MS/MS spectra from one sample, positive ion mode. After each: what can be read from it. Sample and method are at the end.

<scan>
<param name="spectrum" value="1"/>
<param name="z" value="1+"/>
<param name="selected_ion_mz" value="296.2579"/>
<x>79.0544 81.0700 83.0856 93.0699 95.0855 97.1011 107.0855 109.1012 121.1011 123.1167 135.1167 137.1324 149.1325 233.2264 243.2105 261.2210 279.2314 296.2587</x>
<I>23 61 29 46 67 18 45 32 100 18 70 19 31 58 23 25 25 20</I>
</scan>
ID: Ion formula C18H34NO2+; adduct and structure open. Elutes at 12.1 min.
Peak assignments: 79.0544: C6H7+; 81.0700: C6H9+; 83.0856: C6H11+; 93.0699: C7H9+; 95.0855: C7H11+; 97.1011: C7H13+; 107.0855: C8H11+; 109.1012: C8H13+; 121.1011: C9H13+; 123.1167: C9H15+; 135.1167: C10H15+; 137.1324: C10H17+; 149.1325: C11H17+; 233.2264: C17H29+ loss of CH5NO2; 243.2105: C18H27+ loss of 2 H2O + NH3; 261.2210: C18H29O+ loss of H2O + NH3; 279.2314: C18H31O2+ loss of NH3; 296.2587: C18H34NO2+ precursor

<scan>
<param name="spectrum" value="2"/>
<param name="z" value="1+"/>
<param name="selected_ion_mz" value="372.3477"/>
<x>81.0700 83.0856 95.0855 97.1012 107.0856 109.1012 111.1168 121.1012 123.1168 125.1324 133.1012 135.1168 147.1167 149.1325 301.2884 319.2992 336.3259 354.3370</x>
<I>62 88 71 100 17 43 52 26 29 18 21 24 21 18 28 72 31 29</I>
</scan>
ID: Ion formula C22H46NO3+; adduct and structure open. Elutes at 12.1 min.
Peak assignments: 81.0700: C6H9+; 83.0856: C6H11+; 95.0855: C7H11+; 97.1012: C7H13+; 107.0856: C8H11+; 109.1012: C8H13+; 111.1168: C8H15+; 121.1012: C9H13+; 123.1168: C9H15+; 125.1324: C9H17+; 133.1012: C10H13+; 135.1168: C10H15+; 147.1167: C11H15+; 149.1325: C11H17+; 301.2884: C22H37+ loss of H9NO3; 319.2992: C22H39O+ loss of 2 H2O + NH3; 336.3259: C22H42NO+ loss of 2 H2O; 354.3370: C22H44NO2+ loss of H2O

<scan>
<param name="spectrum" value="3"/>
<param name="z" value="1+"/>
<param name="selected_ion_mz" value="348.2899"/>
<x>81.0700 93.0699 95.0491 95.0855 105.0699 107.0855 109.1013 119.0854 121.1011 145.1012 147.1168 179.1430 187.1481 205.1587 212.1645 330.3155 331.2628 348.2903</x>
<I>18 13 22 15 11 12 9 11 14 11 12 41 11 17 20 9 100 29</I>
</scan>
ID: Ion formula C22H38NO2+; adduct and structure open. Elutes at 12.1 min.
Peak assignments: 81.0700: C6H9+; 93.0699: C7H9+; 95.0491: C6H7O+; 95.0855: C7H11+; 105.0699: C8H9+; 107.0855: C8H11+; 109.1013: C8H13+; 119.0854: C9H11+; 121.1011: C9H13+; 145.1012: C11H13+; 147.1168: C11H15+; 179.1430: C12H19O+; 187.1481: C14H19+; 205.1587: C14H21O+; 212.1645: C12H22NO2+; 331.2628: C22H35O2+ loss of NH3; 348.2903: C22H38NO2+ precursor

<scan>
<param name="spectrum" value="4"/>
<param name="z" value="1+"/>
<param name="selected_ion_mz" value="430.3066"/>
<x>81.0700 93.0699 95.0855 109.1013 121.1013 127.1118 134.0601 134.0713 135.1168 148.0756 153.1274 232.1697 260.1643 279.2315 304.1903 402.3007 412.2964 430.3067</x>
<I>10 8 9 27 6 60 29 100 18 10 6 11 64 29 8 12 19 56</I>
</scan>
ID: Formula only (level 4): C25H39N3O3, [M+H]+. Elutes at 12.1 min.
Peak assignments: 81.0700: C6H9+; 93.0699: C7H9+; 95.0855: C7H11+; 109.1013: C8H13+; 121.1013: C9H13+; 127.1118: C8H15O+; 134.0601: C8H8NO+; 134.0713: C7H8N3+; 135.1168: C10H15+; 148.0756: C9H10NO+; 153.1274: C10H17O+; 232.1697: C15H22NO+; 260.1643: C16H22NO2+; 279.2315: C18H31O2+; 304.1903: C18H26NO3+; 412.2964: C25H38N3O2+ loss of H2O; 430.3067: C25H40N3O3+ precursor

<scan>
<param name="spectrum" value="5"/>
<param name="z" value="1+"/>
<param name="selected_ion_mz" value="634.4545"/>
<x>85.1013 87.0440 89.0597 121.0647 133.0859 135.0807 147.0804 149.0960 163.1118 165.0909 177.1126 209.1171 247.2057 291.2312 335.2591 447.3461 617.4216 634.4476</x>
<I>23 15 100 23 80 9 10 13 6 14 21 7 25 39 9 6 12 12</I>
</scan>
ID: Neutral formula C33H60O10 ([M+NH4]+); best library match Nonoxynol-9, SMILES CCCCCCCCCc1ccc(OCCOCCOCCOCCOCCOCCOCCOCCOCCO)cc1. Elutes at 12.1 min.
Peak assignments: 85.1013: C6H13+ (*CCCCCC); 87.0440: C4H7O2+; 89.0597: C4H9O2+ (*CCOCCO); 121.0647: C8H9O+; 133.0859: C6H13O3+ (*CCOCCOCCO); 135.0807: C9H11O+; 147.0804: C10H11O+; 149.0960: C10H13O+; 163.1118: C11H15O+; 165.0909: C10H13O2+; 177.1126: C8H17O4+ (*CCOCCOCCOCCO); 209.1171: C12H17O3+; 247.2057: C17H27O+ (*CCOc1ccc(CCCCCCCCC)cc1); 291.2312: C19H31O2+ (*CCOCCOc1ccc(CCCCCCCCC)cc1); 335.2591: C21H35O3+ (*CCOCCOCCOc1ccc(CCCCCCCCC)cc1); 634.4476: C33H64NO10+ precursor

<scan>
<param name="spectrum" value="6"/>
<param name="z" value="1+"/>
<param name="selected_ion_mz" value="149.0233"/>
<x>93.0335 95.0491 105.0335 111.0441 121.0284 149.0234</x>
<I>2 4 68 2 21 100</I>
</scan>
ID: Ion formula C8H5O3+; adduct and structure open. Elutes at 12.1 min.
Peak assignments: 105.0335: C7H5O+ loss of CO2; 121.0284: C7H5O2+ loss of CO; 149.0234: C8H5O3+ precursor

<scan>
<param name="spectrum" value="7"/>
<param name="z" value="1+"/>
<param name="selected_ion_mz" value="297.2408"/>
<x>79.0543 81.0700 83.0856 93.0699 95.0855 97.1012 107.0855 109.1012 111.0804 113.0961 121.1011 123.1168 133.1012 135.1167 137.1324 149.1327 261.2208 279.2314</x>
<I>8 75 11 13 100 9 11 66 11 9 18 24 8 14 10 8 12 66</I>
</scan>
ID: Ion formula C18H33O3+; adduct and structure open. Elutes at 12.2 min.
Peak assignments: 79.0543: C6H7+; 81.0700: C6H9+; 83.0856: C6H11+; 93.0699: C7H9+; 95.0855: C7H11+; 97.1012: C7H13+; 107.0855: C8H11+; 109.1012: C8H13+; 111.0804: C7H11O+; 113.0961: C7H13O+; 121.1011: C9H13+; 123.1168: C9H15+; 133.1012: C10H13+; 135.1167: C10H15+; 137.1324: C10H17+; 149.1327: C11H17+; 261.2208: C18H29O+ loss of 2 H2O; 279.2314: C18H31O2+ loss of H2O

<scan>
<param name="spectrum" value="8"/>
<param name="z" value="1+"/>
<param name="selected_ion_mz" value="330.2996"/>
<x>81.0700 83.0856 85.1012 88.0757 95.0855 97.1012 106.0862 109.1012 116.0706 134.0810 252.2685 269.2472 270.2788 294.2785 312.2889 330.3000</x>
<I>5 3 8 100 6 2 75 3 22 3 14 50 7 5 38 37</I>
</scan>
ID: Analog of Lauryl diethanolamide (CCCCCCCCCCCC(=O)N(CCO)CCO); mass difference +42.0470, +C3H6. (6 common, 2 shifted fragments) That gives C19H39NO3 ([M+H]+). Treat the relationship as a lead only. Elutes at 12.2 min.
Peak assignments: 81.0700: C6H9+; 85.1012: C6H13+; 88.0757: C4H10NO+; 95.0855: C7H11+; 106.0862: C4H12NO2+; 109.1012: C8H13+; 269.2472: C17H33O2+ loss of C2H7NO; 312.2889: C19H38NO2+ loss of H2O; 330.3000: C19H40NO3+ precursor

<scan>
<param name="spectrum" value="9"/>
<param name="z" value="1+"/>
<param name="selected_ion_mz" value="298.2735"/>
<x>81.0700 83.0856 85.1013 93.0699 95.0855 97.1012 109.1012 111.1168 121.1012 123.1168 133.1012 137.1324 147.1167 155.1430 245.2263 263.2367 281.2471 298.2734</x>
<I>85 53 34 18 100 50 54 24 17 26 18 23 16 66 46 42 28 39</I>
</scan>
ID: Ion formula C18H36NO2+; adduct and structure open. Likely class: Fatty Acyls. Elutes at 12.2 min.
Peak assignments: 81.0700: C6H9+; 83.0856: C6H11+; 85.1013: C6H13+; 93.0699: C7H9+; 95.0855: C7H11+; 97.1012: C7H13+; 109.1012: C8H13+; 111.1168: C8H15+; 121.1012: C9H13+; 123.1168: C9H15+; 133.1012: C10H13+; 137.1324: C10H17+; 147.1167: C11H15+; 155.1430: C10H19O+; 245.2263: C18H29+ loss of 2 H2O + NH3; 263.2367: C18H31O+ loss of H2O + NH3; 281.2471: C18H33O2+ loss of NH3; 298.2734: C18H36NO2+ precursor

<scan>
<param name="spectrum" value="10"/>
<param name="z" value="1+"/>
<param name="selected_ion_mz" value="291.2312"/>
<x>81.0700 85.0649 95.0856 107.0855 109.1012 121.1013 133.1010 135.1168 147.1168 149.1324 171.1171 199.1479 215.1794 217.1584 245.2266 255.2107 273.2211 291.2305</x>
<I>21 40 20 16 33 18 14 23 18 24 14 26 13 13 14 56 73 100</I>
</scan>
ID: Ion formula C19H31O2+; adduct and structure open. Elutes at 12.2 min.
Peak assignments: 81.0700: C6H9+; 85.0649: C5H9O+; 95.0856: C7H11+; 107.0855: C8H11+; 109.1012: C8H13+; 121.1013: C9H13+; 133.1010: C10H13+; 135.1168: C10H15+; 147.1168: C11H15+; 149.1324: C11H17+; 215.1794: C16H23+ loss of C3H8O2; 217.1584: C15H21O+ loss of C4H10O; 245.2266: C18H29+ loss of CH2O2; 255.2107: C19H27+ loss of 2 H2O; 273.2211: C19H29O+ loss of H2O; 291.2305: C19H31O2+ precursor

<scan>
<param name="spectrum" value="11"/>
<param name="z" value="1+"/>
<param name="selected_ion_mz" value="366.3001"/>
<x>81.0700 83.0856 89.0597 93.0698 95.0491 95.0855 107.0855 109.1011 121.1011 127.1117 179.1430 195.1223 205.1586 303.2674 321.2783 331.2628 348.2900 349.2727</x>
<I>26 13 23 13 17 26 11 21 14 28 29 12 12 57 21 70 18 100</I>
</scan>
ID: Ion formula C22H40NO3+; adduct and structure open. Elutes at 12.2 min.
Peak assignments: 81.0700: C6H9+; 83.0856: C6H11+; 93.0698: C7H9+; 95.0491: C6H7O+; 95.0855: C7H11+; 107.0855: C8H11+; 109.1011: C8H13+; 121.1011: C9H13+; 127.1117: C8H15O+; 179.1430: C12H19O+; 205.1586: C14H21O+; 303.2674: C21H35O+ loss of CH5NO2; 321.2783: C21H37O2+ loss of CH3NO; 331.2628: C22H35O2+ loss of H2O + NH3; 348.2900: C22H38NO2+ loss of H2O; 349.2727: C22H37O3+ loss of NH3

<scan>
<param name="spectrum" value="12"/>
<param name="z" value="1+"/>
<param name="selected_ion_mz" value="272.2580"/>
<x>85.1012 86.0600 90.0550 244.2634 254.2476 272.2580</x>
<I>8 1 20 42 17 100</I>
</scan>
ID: Likely formula C16H33NO2 ([M+H]+, ion C16H34NO2+). Elutes at 12.2 min.
Peak assignments: 85.1012: C6H13+; 90.0550: C3H8NO2+; 244.2634: C15H34NO+ loss of CO; 254.2476: C16H32NO+ loss of H2O; 272.2580: C16H34NO2+ precursor
